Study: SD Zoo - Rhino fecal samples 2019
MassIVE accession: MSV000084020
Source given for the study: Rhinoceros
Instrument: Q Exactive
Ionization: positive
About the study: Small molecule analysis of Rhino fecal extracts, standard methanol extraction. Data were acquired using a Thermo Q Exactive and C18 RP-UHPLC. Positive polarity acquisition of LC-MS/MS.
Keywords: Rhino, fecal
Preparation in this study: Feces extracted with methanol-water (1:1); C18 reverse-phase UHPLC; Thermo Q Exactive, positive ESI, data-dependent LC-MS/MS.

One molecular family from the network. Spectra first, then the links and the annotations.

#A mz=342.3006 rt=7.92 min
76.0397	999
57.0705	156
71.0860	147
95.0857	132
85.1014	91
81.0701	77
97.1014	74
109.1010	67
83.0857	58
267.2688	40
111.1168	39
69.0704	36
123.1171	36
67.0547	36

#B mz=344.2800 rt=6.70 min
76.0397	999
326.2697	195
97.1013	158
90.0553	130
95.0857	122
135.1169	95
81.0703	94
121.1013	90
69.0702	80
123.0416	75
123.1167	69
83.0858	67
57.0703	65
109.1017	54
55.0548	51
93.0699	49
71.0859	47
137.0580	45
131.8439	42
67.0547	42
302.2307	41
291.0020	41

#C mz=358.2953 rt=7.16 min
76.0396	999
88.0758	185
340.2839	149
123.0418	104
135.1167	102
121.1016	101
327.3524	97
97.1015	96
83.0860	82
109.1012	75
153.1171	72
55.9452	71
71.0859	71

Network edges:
A to B: +1.9794, +O -CH2
B to C: +14.0153, +CH2

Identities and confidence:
A: Neutral formula C20H39NO3 ([M+H]+); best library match N-Stearoylglycine, SMILES CCCCCCCCCCCCCCCCCC(=O)NCC(=O)O. Branching and double-bond position are not determined by this spectrum.
B: Composition C19H38NO4+; not identified further.
C: Composition C20H40NO4+; not identified further.
